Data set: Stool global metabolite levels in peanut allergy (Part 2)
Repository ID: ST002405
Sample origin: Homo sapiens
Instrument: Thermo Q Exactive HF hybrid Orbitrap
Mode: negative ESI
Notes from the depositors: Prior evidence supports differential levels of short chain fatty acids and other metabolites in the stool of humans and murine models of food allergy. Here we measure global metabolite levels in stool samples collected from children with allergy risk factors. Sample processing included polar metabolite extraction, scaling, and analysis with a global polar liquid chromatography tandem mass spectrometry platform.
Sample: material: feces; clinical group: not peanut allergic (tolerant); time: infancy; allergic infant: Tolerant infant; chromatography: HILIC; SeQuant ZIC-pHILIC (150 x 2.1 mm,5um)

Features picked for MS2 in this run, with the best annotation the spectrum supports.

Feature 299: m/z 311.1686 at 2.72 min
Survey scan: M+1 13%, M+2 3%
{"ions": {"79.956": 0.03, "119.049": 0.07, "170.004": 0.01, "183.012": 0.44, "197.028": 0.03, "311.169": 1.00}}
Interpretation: Likely formula C17H28O3S ([M-H]-, ion C17H27O3S-). Class: Benzene and substituted derivatives. Confidence 0.98.
Fragment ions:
  183.012 C8H7O3S-
  197.028 C9H9O3S-
  311.169 C17H27O3S- precursor
Candidates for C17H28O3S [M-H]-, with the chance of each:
  4-undecan-3-ylbenzenesulfonic acid, CCCCCCCCC(CC)c1ccc(S(=O)(=O)O)cc1 0.13
  4-undecan-6-ylbenzenesulfonic acid, CCCCCC(CCCCC)c1ccc(S(=O)(=O)O)cc1 0.11
  C11-LAS, CCCCCCC(CCCC)c1ccc(S(=O)(=O)O)cc1 0.07
  4-undecan-2-ylbenzenesulfonic acid, CCCCCCCCCC(C)c1ccc(S(=O)(=O)O)cc1 0.07
  not listed 0.62

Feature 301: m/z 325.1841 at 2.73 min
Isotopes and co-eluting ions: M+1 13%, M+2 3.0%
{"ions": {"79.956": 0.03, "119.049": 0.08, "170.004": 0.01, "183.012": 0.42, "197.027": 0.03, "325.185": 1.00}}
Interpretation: Likely formula C18H30O3S ([M-H]-, ion C18H29O3S-). Confidence 0.97.
Fragment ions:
  183.012 C8H7O3S-
  197.027 C9H9O3S-
  325.185 C18H29O3S- precursor
Candidates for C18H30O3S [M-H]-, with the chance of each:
  4-dodecan-3-ylbenzenesulfonic acid, CCCCCCCCCC(CC)c1ccc(S(=O)(=O)O)cc1 0.17
  4-dodecan-6-ylbenzenesulfonic acid, CCCCCCC(CCCCC)c1ccc(S(=O)(=O)O)cc1 0.12
  4-dodecan-2-ylbenzenesulfonic acid, CCCCCCCCCCC(C)c1ccc(S(=O)(=O)O)cc1 0.06
  Dodecylbenzenesulfonic acid, CCCCCCCCCCCCc1ccc(S(=O)(=O)O)cc1 0.05
  not listed 0.60

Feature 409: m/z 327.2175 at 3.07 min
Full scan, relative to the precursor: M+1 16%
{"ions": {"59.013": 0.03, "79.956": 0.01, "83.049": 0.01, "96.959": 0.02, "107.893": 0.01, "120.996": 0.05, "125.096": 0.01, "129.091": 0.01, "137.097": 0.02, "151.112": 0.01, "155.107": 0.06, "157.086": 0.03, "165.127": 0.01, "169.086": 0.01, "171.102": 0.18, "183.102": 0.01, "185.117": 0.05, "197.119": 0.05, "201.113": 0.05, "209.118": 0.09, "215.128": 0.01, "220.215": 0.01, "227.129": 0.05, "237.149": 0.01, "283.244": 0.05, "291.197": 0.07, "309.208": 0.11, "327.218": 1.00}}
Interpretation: Likely formula C18H32O5 ([M-H]-, ion C18H31O5-). Confidence 0.96.
Fragment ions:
  129.091 C7H13O2-
  137.097 C9H13O-
  155.107 C9H15O2-
  171.102 C9H15O3-
  197.119 C11H17O3-
  201.113 C10H17O4-
  209.118 C12H17O3-
  215.128 C11H19O4-
  227.129 C12H19O4-
  237.149 C14H21O3- (loss of C4H10O2)
  291.197 C18H27O3- (loss of 2 H2O)
  309.208 C18H29O4- (loss of H2O)
  327.218 C18H31O5- precursor

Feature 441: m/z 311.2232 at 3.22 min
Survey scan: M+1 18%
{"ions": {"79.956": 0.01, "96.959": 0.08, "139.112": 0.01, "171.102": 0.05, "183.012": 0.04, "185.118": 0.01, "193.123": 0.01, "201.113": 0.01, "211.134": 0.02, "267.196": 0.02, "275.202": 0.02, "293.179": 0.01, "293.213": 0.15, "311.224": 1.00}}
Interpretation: Likely formula C18H32O4 ([M-H]-, ion C18H31O4-). Class: Fatty Acyls. Confidence 0.95.
Fragment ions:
  139.112 C9H15O-
  171.102 C9H15O3-
  185.118 C10H17O3-
  193.123 C12H17O2-
  211.134 C12H19O3-
  267.196 C16H27O3- (loss of C2H4O)
  275.202 C18H27O2- (loss of 2 H2O)
  293.213 C18H29O3- (loss of H2O)
  311.224 C18H31O4- precursor

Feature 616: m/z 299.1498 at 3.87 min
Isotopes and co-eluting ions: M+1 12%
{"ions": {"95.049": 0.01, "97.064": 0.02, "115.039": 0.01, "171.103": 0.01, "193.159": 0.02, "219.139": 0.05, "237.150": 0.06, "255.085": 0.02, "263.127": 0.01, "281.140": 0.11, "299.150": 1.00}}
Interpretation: Likely formula C15H24O6 ([M-H]-, ion C15H23O6-). Confidence 0.99.
Fragment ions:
  171.103 C9H15O3-
  193.159 C13H21O-
  219.139 C14H19O2- (loss of CH4O4)
  237.150 C14H21O3- (loss of CH2O3)
  281.140 C15H21O5- (loss of H2O)
  299.150 C15H23O6- precursor
Candidates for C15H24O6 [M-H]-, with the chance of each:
  3-[3,5-bis(2-carboxyethyl)cyclohexyl]propanoic acid, O=C(O)CCC1CC(CCC(=O)O)CC(CCC(=O)O)C1 0.07
  CC(O)C1CC(=O)C(CCCCCCC(=O)O)C1C(=O)O 0.04
  not listed 0.89

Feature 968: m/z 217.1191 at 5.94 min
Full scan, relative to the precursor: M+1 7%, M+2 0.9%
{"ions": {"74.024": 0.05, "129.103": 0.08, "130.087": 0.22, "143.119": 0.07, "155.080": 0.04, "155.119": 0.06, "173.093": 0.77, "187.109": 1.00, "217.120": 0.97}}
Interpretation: Likely formula C9H18N2O4 ([M-H]-, ion C9H17N2O4-). Class: Carboxylic acids and derivatives. Confidence 0.95.
Fragment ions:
  129.103 C6H13N2O- (loss of C3H4O3)
  130.087 C6H12NO2- (loss of C3H5NO2)
  143.119 C7H15N2O- (loss of C2H2O3)
  155.119 C8H15N2O- (loss of CH2O3)
  173.093 C7H13N2O3- (loss of C2H4O)
  187.109 C8H15N2O3- (loss of CH2O)
  217.120 C9H17N2O4- precursor
Candidates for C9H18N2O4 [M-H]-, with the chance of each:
  Leu-Ser, CC(C)CC(N)C(=O)NC(CO)C(=O)O 0.16
  isoleucylserine, CCC(C)C(N)C(=O)NC(CO)C(=O)O 0.11
  not listed 0.73

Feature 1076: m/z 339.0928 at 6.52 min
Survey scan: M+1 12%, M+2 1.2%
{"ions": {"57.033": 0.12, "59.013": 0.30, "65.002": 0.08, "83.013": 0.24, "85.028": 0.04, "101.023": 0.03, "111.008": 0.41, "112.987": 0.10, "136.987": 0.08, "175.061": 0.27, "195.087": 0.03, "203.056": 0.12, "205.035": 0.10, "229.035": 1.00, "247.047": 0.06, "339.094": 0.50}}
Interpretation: Likely formula C12H20O11 ([M-H]-, ion C12H19O11-). Confidence 0.98.
Fragment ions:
  175.061 C7H11O5-
  203.056 C8H11O6-
  205.035 C7H9O7-
  229.035 C9H9O7-
  247.047 C9H11O8- (loss of C3H8O3)
  339.094 C12H19O11- precursor
Candidates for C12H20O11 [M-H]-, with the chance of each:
  O=C(CC(O)(CC(=O)OCC(O)CO)C(=O)O)OCC(O)CO 0.31
  O=C(O)CC(O)(CC(=O)OCC(O)CO)C(=O)OCC(O)CO 0.14
  not listed 0.55

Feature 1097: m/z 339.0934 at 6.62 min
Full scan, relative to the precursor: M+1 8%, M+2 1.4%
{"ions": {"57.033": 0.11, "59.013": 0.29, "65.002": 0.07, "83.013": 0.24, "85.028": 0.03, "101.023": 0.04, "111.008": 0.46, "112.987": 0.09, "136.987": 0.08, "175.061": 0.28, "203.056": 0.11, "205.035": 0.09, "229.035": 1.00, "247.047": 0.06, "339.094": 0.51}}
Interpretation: Likely formula C12H20O11 ([M-H]-, ion C12H19O11-). Class: Carboxylic acids and derivatives. Confidence 0.98.
Fragment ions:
  175.061 C7H11O5-
  203.056 C8H11O6-
  205.035 C7H9O7-
  229.035 C9H9O7-
  247.047 C9H11O8- (loss of C3H8O3)
  339.094 C12H19O11- precursor
Candidates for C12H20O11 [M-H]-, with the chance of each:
  O=C(CC(O)(CC(=O)OCC(O)CO)C(=O)O)OCC(O)CO 0.31
  O=C(O)CC(O)(CC(=O)OCC(O)CO)C(=O)OCC(O)CO 0.14
  not listed 0.55

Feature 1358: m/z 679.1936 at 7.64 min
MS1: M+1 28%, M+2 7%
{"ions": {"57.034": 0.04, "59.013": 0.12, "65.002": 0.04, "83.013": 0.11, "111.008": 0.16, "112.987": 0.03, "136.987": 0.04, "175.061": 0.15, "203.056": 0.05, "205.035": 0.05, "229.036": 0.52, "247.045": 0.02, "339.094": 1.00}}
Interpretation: Composition C24H39O22-; not identified further. Class: Carboxylic acids and derivatives. This ion alone may not settle the call. Confidence 0.96.
Fragment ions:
  175.061 C7H11O5-
  203.056 C8H11O6-
  205.035 C7H9O7-
  229.036 C9H9O7-
  339.094 C12H19O11-

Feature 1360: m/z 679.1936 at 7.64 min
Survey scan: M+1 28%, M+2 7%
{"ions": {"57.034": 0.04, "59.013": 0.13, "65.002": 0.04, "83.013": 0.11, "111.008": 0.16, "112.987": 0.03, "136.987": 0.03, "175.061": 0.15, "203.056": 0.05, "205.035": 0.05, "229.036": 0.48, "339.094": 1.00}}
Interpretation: Composition C24H39O22-; not identified further. Class: Carboxylic acids and derivatives. This ion alone may not settle the call. Confidence 0.96.
Fragment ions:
  175.061 C7H11O5-
  203.056 C8H11O6-
  205.035 C7H9O7-
  229.036 C9H9O7-
  339.094 C12H19O11-

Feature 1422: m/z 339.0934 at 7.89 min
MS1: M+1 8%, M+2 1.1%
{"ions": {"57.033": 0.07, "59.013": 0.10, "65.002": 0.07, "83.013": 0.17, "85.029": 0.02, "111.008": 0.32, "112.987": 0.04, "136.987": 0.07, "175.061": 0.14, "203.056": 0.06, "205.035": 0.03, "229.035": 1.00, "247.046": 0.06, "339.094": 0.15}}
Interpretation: Likely formula C12H20O11 ([M-H]-, ion C12H19O11-). Class: Carboxylic acids and derivatives. Confidence 0.98.
Fragment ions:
  175.061 C7H11O5-
  203.056 C8H11O6-
  229.035 C9H9O7-
  247.046 C9H11O8- (loss of C3H8O3)
  339.094 C12H19O11- precursor
Candidates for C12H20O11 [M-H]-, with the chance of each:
  O=C(CC(O)(CC(=O)OCC(O)CO)C(=O)O)OCC(O)CO 0.31
  O=C(O)CC(O)(CC(=O)OCC(O)CO)C(=O)OCC(O)CO 0.14
  not listed 0.55

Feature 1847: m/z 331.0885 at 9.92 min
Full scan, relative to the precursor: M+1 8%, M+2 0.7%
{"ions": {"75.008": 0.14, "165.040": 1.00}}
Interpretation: Composition C10H19O12-; not identified further. Class: Organooxygen compounds. This ion alone may not settle the call. Confidence 0.98.
Fragment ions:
  165.040 C5H9O6-

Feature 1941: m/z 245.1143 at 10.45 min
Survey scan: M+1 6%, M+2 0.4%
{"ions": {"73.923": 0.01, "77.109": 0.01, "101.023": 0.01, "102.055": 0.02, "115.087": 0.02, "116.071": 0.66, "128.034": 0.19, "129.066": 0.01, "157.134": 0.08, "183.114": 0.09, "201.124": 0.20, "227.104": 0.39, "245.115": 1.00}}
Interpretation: Level 2: Val-Glu | C10H18N2O5 | [M-H]- | CC(C)C(N)C(=O)NC(CCC(=O)O)C(=O)O. Belongs to Organic acids and derivatives / Carboxylic acids and derivatives.
Fragment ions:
  102.055 C4H8NO2-
  157.134 C8H17N2O- (loss of C2O4)
  183.114 C9H15N2O2- (loss of CH2O3)
  201.124 C9H17N2O3- (loss of CO2)
  227.104 C10H15N2O4- (loss of H2O)
  245.115 C10H17N2O5- precursor
